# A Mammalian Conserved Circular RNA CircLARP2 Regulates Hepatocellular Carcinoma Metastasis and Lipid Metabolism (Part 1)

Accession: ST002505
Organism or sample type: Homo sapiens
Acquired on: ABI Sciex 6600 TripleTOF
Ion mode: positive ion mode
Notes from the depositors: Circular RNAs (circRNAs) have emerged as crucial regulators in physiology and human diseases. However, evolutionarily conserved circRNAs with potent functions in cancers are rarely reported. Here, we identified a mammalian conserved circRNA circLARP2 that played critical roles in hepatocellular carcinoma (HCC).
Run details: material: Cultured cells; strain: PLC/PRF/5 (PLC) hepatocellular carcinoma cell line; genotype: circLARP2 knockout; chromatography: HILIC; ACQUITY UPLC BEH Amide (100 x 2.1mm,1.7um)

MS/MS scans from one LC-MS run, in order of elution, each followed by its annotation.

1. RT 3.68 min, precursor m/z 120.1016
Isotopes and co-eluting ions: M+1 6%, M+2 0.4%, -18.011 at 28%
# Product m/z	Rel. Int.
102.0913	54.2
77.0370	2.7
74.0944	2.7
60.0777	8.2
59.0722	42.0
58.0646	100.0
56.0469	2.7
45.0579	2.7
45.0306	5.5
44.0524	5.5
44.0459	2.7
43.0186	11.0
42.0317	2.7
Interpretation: Ion formula C5H14NO2+; adduct and structure open.
Peak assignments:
  43.0186 = C2H3O+ (loss of C3H11NO)
  58.0646 = C3H8N+ (loss of C2H6O2)
  102.0913 = C5H12NO+ (loss of H2O)
Possible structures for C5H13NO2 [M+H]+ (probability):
  1-hydroxy-2-(trimethylazaniumyl)ethanolate, C[N+](C)(C)CC([O-])O: 27%
  other: 73%

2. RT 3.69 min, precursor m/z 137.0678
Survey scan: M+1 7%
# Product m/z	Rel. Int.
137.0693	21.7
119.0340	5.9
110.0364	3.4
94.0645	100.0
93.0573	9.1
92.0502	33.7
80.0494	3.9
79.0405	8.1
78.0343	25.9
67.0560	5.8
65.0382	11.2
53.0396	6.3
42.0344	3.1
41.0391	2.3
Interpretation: Ion formula C7H9N2O+; adduct and structure open. Class: Pyridines and derivatives.
Peak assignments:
  53.0396 = C4H5+ (loss of C3H4N2O)
  65.0382 = C5H5+ (loss of C2H4N2O)
  78.0343 = C5H4N+ (loss of C2H5NO)
  92.0502 = C6H6N+ (loss of CH3NO)
  94.0645 = C6H8N+ (loss of HNCO)
  137.0693 = C7H9N2O+ precursor

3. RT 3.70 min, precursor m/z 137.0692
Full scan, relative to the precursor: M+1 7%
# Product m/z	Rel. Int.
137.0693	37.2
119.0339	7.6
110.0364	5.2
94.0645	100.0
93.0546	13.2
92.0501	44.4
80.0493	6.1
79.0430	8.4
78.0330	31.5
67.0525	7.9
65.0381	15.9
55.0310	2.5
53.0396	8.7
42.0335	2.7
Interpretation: Ion formula C7H9N2O+; adduct and structure open.
Peak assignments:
  53.0396 = C4H5+ (loss of C3H4N2O)
  65.0381 = C5H5+ (loss of C2H4N2O)
  78.0330 = C5H4N+ (loss of C2H5NO)
  80.0493 = C5H6N+ (loss of C2H3NO)
  92.0501 = C6H6N+ (loss of CH3NO)
  94.0645 = C6H8N+ (loss of HNCO)
  137.0693 = C7H9N2O+ precursor

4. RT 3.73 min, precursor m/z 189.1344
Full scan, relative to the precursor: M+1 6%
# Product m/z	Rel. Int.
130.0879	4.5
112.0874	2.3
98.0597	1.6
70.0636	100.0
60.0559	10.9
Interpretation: Likely formula C7H16N4O2 ([M+H]+, ion C7H17N4O2+). Class: Carboxylic acids and derivatives.
Peak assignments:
  70.0636 = C4H8N+ (loss of C3H9N3O2)
Possible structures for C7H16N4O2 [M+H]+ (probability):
  Arginine methyl ester, COC(=O)C(N)CCCN=C(N)N: 11%
  other: 89%

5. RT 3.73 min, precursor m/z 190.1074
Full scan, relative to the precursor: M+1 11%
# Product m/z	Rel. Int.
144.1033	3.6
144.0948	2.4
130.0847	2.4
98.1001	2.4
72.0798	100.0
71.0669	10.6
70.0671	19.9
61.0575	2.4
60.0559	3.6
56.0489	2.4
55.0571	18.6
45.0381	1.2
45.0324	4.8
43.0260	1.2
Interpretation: Ion formula C8H16NO4+; adduct and structure open. Class: Carboxylic acids and derivatives.
Peak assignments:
  45.0324 = C2H5O+ (loss of C6H11NO3)
  72.0798 = C4H10N+ (loss of C4H6O4)

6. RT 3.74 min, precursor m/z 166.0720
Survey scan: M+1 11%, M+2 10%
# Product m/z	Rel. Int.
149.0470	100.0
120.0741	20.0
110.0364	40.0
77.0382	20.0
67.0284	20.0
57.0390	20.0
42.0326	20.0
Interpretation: Likely formula C6H7N5O ([M+H]+, ion C6H8N5O+).
Peak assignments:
  42.0326 = C2H4N+ (loss of C4H4N4O)
  67.0284 = C3H3N2+ (loss of C3H5N3O)
  149.0470 = C6H5N4O+ (loss of NH3)
Possible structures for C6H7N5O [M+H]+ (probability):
  O6-MeG, COc1nc(N)nc2nc[nH]c12: 47%
  1-Methylguanine, Cn1c(N)nc2nc[nH]c2c1=O: 14%
  other: 39%

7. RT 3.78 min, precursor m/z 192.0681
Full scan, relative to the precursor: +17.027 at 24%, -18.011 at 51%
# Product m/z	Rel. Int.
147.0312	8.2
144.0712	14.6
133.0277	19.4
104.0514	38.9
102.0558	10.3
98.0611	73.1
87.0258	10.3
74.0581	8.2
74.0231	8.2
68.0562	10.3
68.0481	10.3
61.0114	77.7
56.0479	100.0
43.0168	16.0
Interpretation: Level 2: N-acetyl-dl-methionine | C7H13NO3S | [M+H]+ | CSCCC(NC(C)=O)C(=O)O Stereochemistry is not determined.
Peak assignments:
  56.0479 = C3H6N+ (loss of C4H8O3S)
  61.0114 = C2H5S+ (loss of C5H9NO3)
  68.0481 = C4H6N+ (loss of C3H8O3S)
  74.0231 = C2H4NO2+ (loss of C5H10OS)
  87.0258 = C4H7S+ (loss of C3H7NO3)
  98.0611 = C5H8NO+ (loss of C2H6O2S)
  102.0558 = C4H8NO2+ (loss of C3H6OS)
  104.0514 = C4H10NS+ (loss of C3H4O3)

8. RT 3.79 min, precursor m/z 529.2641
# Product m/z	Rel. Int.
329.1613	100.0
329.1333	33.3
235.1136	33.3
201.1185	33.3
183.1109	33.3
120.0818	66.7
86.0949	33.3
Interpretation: Formula only (level 4): C33H34F2N2O2, [M+H]+.
Peak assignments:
  86.0949 = C5H12N+
  183.1109 = C9H15N2O2+
  201.1185 = C10H15F2N2+
  329.1613 = C22H21N2O+

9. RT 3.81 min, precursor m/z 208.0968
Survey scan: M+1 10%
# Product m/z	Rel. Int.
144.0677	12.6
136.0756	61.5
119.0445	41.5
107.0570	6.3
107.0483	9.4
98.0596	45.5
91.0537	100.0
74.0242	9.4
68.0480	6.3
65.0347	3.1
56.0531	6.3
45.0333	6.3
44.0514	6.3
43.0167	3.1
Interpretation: Ion formula C11H14NO3+; adduct and structure open.
Peak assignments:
  45.0333 = C2H5O+ (loss of C9H9NO2)
  68.0480 = C4H6N+ (loss of C7H8O3)
  74.0242 = C2H4NO2+ (loss of C9H10O)
  91.0537 = C7H7+ (loss of C4H7NO3)
  98.0596 = C5H8NO+ (loss of C6H6O2)
  107.0483 = C7H7O+ (loss of C4H7NO2)
  136.0756 = C8H10NO+ (loss of C3H4O2)

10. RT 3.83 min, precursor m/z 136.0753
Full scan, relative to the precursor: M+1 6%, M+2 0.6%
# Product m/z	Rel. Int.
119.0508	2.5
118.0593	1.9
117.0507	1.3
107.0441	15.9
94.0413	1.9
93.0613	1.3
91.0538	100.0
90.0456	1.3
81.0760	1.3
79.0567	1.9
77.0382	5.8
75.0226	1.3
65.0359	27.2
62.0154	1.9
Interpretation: Ion formula C8H10NO+; adduct and structure open. Class: Phenols. May be an in-source fragment.
Peak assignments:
  77.0382 = C6H5+ (loss of C2H5NO)
  91.0538 = C7H7+ (loss of CH3NO)

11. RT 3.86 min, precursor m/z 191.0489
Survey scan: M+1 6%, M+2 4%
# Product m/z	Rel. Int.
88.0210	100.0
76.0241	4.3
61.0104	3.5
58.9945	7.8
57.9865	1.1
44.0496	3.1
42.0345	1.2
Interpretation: Likely formula C6H10N2O3S ([M+H]+, ion C6H11N2O3S+). Class: Carboxylic acids and derivatives.
Peak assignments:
  58.9945 = C2H3S+ (loss of C4H8N2O3)
  88.0210 = C3H6NS+ (loss of C3H5NO3)
Possible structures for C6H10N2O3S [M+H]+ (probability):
  2-[[(4R)-1,3-thiazolidine-4-carbonyl]amino]acetic acid, O=C(O)CNC(=O)C1CSCN1 (in silico): 22%
  other: 78%

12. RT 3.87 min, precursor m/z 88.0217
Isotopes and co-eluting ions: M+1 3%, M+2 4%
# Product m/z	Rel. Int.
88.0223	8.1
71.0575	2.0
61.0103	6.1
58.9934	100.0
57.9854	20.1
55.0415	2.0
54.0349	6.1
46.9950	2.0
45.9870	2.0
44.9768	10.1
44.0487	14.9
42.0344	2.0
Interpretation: Ion formula C3H6NS+; adduct and structure open. May be an in-source fragment.
Peak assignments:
  44.0487 = C2H6N+ (loss of CS)
  54.0349 = C3H4N+ (loss of H2S)
  58.9934 = C2H3S+ (loss of CH3N)
  61.0103 = C2H5S+ (loss of HCN)
  88.0223 = C3H6NS+ precursor

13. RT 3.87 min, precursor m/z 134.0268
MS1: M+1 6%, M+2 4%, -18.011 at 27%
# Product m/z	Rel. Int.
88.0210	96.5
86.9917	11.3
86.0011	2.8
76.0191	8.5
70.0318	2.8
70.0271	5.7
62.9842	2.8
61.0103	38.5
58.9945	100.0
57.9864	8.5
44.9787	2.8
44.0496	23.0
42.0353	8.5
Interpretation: C4H7NO2S, seen as [M+H]+. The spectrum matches Thiazolidine-4-carboxylic acid, O=C(O)C1CSCN1 (MSI level 2). Isomers are not excluded.
Peak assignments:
  44.0496 = C2H6N+ (loss of C2H2O2S)
  44.9787 = CHS+ (loss of C3H7NO2)
  58.9945 = C2H3S+ (loss of C2H5NO2)
  61.0103 = C2H5S+ (loss of C2H3NO2)
  88.0210 = C3H6NS+ (loss of CH2O2)

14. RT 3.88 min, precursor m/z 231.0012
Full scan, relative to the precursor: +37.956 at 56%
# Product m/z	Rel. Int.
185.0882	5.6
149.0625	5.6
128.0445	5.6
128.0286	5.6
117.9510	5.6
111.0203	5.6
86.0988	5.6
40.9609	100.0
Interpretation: Unknown.

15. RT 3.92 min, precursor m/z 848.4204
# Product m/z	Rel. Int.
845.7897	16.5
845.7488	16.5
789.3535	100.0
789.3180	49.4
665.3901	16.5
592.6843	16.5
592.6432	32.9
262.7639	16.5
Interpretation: Unknown.

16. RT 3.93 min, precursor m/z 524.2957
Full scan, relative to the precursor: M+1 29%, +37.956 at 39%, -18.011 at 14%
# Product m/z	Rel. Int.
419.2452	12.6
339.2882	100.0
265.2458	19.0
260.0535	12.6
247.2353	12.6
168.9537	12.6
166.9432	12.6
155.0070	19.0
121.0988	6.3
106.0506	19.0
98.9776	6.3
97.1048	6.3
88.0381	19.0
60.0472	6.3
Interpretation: [M+H]+ of LPS 18:1, C24H46NO9P.
Peak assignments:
  88.0381 = C3H6NO2+
  106.0506 = C3H8NO3+
  168.9537 = C2H2O7P+
  339.2882 = C21H39O3+ (loss of C3H8NO6P)
  419.2452 = C24H35O6+ (loss of H12NO3P)

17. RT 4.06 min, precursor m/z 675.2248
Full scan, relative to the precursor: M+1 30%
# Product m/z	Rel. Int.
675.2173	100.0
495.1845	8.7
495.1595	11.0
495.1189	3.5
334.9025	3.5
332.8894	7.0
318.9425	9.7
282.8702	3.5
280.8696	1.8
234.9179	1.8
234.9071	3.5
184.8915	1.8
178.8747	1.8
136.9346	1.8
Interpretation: Unknown.

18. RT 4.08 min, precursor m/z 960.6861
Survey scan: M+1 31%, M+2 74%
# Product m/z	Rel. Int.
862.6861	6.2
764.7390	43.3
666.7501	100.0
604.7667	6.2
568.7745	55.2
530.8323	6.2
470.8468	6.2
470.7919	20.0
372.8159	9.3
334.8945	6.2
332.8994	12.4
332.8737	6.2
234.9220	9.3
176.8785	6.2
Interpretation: Unassigned.

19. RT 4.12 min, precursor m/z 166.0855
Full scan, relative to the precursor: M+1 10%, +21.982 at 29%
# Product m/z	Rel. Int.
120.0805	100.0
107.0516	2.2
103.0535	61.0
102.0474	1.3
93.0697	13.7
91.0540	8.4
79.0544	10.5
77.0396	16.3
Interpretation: Neutral formula C9H11NO2 ([M+H]+); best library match Phenylalanine, SMILES NC(Cc1ccccc1)C(=O)O. No standard was run, so an isomer is possible.
Peak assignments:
  77.0396 = C6H5+ phenyl
  79.0544 = C6H7+ (*c1ccccc1)
  91.0540 = C7H7+ benzyl/tropylium
  93.0697 = C7H9+ (*Cc1ccccc1)
  103.0535 = C8H7+ (loss of CH5NO2)
  120.0805 = C8H10N+ phenylalanine immonium

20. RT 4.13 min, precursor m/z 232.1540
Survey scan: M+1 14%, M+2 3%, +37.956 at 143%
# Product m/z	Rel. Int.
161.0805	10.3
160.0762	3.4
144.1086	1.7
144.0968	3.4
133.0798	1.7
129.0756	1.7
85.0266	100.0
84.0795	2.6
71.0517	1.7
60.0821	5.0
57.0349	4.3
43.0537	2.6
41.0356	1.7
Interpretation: C11H22NO4, seen as [M]+: CAR 4:0. Class: acylcarnitine.
Peak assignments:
  43.0537 = C3H7+ (loss of C8H15NO4)
  57.0349 = C3H5O+ (loss of C8H17NO3)
  60.0821 = C3H10N+ (loss of C8H12O4)
  84.0795 = C5H10N+ (loss of C6H12O4)

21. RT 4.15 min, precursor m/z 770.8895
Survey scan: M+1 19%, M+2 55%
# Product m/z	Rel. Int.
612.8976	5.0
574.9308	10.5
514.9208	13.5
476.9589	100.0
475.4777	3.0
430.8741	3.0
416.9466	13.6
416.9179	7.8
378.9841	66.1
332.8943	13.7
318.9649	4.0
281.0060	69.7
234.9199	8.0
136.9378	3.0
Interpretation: No confident match or formula.

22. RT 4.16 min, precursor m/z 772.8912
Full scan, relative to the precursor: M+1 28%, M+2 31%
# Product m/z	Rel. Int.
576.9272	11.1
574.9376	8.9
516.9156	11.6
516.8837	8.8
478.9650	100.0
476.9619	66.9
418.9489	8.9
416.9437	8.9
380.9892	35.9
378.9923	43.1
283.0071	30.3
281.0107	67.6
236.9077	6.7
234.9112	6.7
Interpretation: Unknown.

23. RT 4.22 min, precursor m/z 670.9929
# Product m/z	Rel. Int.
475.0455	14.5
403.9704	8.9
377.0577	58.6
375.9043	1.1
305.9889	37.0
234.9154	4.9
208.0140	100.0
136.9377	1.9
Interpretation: No annotation.

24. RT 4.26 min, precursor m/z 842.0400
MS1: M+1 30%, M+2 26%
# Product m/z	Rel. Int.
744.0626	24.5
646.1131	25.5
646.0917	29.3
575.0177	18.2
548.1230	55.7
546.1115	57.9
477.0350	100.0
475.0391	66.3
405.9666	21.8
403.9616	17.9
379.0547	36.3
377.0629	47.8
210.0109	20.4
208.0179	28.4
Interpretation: Unknown.

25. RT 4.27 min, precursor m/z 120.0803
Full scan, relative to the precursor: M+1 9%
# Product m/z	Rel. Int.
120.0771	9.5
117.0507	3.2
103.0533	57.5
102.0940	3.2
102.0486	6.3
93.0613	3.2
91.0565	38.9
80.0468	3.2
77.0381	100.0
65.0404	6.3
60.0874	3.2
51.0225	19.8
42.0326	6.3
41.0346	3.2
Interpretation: Ion formula C8H10N+; adduct and structure open. Class: Benzene and substituted derivatives.
Peak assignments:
  42.0326 = C2H4N+ (loss of C6H6)
  51.0225 = C4H3+ (loss of C4H7N)
  77.0381 = C6H5+ (loss of C2H5N)
  103.0533 = C8H7+ (loss of NH3)

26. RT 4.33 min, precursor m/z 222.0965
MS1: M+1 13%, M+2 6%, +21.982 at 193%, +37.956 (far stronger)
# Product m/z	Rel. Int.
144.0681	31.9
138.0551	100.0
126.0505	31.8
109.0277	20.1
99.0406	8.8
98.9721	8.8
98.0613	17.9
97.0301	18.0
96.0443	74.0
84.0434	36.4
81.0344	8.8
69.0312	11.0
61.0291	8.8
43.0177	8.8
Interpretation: Likely formula C8H15NO6 ([M+H]+, ion C8H16NO6+). Class: Organooxygen compounds.
Peak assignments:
  43.0177 = C2H3O+ (loss of C6H13NO5)
  61.0291 = C2H5O2+ (loss of C6H11NO4)
  81.0344 = C5H5O+ (loss of C3H11NO5)
  84.0434 = C4H6NO+ (loss of C4H10O5)
  96.0443 = C5H6NO+ (loss of C3H10O5)
  98.0613 = C5H8NO+ (loss of C3H8O5)
  109.0277 = C6H5O2+ (loss of C2H11NO4)
  138.0551 = C7H8NO2+ (loss of CH8O4)
Possible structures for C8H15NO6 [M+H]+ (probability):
  N-acetylglucosamine, CC(=O)NC1C(O)OC(CO)C(O)C1O: 38%
  N-Acetyl-D-Mannosamine, CC(=O)NC(C=O)C(O)C(O)C(O)CO: 11%
  CC(=O)NC(C(=O)C(O)CO)C(O)CO: 4%
  other: 47%

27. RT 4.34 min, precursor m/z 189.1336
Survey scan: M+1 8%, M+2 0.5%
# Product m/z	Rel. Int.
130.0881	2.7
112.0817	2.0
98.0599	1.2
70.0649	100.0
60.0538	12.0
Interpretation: Likely formula C7H16N4O2 ([M+H]+, ion C7H17N4O2+). Class: Carboxylic acids and derivatives.
Peak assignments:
  70.0649 = C4H8N+ (loss of C3H9N3O2)
Possible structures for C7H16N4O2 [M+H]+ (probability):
  Arginine methyl ester, COC(=O)C(N)CCCN=C(N)N: 14%
  other: 86%

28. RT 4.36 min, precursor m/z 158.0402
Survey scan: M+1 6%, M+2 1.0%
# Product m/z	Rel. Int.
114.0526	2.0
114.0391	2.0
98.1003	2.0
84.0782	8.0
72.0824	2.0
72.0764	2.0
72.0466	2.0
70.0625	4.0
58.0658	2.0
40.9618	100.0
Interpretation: Unknown.

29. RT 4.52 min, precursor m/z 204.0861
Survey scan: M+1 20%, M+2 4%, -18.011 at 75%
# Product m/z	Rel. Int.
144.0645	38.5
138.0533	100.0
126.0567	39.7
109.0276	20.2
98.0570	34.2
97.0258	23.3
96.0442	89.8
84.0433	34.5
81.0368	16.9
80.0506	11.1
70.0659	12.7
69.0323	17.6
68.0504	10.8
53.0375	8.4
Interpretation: Ion formula C8H14NO5+; adduct and structure open. This ion alone may not settle the call.
Peak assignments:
  53.0375 = C4H5+ (loss of C4H9NO5)
  68.0504 = C4H6N+ (loss of C4H8O5)
  69.0323 = C4H5O+ (loss of C4H9NO4)
  70.0659 = C4H8N+ (loss of C4H6O5)
  80.0506 = C5H6N+ (loss of C3H8O5)
  84.0433 = C4H6NO+ (loss of C4H8O4)
  96.0442 = C5H6NO+ (loss of C3H8O4)
  109.0276 = C6H5O2+ (loss of C2H9NO3)
  138.0533 = C7H8NO2+ (loss of CH6O3)
  144.0645 = C6H10NO3+ (loss of C2H4O2)

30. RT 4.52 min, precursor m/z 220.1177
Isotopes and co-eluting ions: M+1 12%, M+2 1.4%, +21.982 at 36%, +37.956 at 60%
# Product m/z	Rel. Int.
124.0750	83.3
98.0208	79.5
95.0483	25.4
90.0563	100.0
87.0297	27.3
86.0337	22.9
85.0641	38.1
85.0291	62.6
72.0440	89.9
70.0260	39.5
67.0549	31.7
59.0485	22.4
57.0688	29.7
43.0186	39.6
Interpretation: [M+H]+, C9H17NO5, C(=O)(O)CCNC(=O)C(O)C(C)(C)CO, pantothenic acid [level 2].
Peak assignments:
  43.0186 = C2H3O+ (loss of C7H15NO4)
  57.0688 = C4H9+ (loss of C5H9NO5)
  59.0485 = C3H7O+ (loss of C6H11NO4)
  67.0549 = C5H7+ (loss of C4H11NO5)
  72.0440 = C3H6NO+ (loss of C6H12O4)
  85.0641 = C5H9O+ (loss of C4H9NO4)
  90.0563 = C3H8NO2+ (loss of C6H10O3)
  95.0483 = C6H7O+ (loss of C3H11NO4)
  124.0750 = C7H10NO+ (loss of C2H8O4)

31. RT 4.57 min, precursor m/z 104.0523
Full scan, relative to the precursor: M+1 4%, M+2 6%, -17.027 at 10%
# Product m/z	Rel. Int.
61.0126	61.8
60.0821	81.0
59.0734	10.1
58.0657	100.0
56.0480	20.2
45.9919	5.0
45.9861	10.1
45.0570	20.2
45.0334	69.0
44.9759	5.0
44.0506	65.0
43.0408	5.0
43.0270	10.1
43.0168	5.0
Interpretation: Likely formula C4H9NS ([M+H]+, ion C4H10NS+).
Peak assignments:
  44.0506 = C2H6N+ (loss of C2H4S)
  56.0480 = C3H6N+ (loss of CH4S)
  58.0657 = C3H8N+ (loss of CH2S)
  60.0821 = C3H10N+ (loss of CS)
Possible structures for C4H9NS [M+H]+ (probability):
  Thiomorpholine, C1CSCCN1: 27%
  2-methyl-1,3-thiazolidine, CC1NCCS1: 5%
  other: 68%

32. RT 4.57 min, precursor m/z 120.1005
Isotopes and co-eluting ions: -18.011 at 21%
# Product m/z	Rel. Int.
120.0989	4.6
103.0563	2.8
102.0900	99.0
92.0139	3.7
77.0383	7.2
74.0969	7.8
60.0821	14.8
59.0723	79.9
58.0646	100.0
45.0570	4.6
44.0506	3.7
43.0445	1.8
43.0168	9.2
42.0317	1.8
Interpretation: Ion formula C5H14NO2+; adduct and structure open.
Peak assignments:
  43.0168 = C2H3O+ (loss of C3H11NO)
  58.0646 = C3H8N+ (loss of C2H6O2)
  60.0821 = C3H10N+ (loss of C2H4O2)
  74.0969 = C4H12N+ (loss of CH2O2)
  102.0900 = C5H12NO+ (loss of H2O)
Possible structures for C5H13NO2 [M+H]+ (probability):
  1-hydroxy-2-(trimethylazaniumyl)ethanolate, C[N+](C)(C)CC([O-])O: 31%
  other: 69%

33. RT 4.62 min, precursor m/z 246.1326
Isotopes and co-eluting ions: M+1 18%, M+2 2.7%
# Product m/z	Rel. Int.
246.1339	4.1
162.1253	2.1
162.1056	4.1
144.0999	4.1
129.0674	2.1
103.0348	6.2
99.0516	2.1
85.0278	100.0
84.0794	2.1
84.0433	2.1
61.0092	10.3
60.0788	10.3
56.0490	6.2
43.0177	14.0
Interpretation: acylcarnitine; CAR 4:1;O; C11H19NO5; [M+H]+.
Peak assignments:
  43.0177 = C2H3O+
  56.0490 = C3H6N+ (loss of C8H14O5)
  85.0278 = C4H5O2+ (loss of C7H15NO3)
  246.1339 = C11H20NO5+ precursor
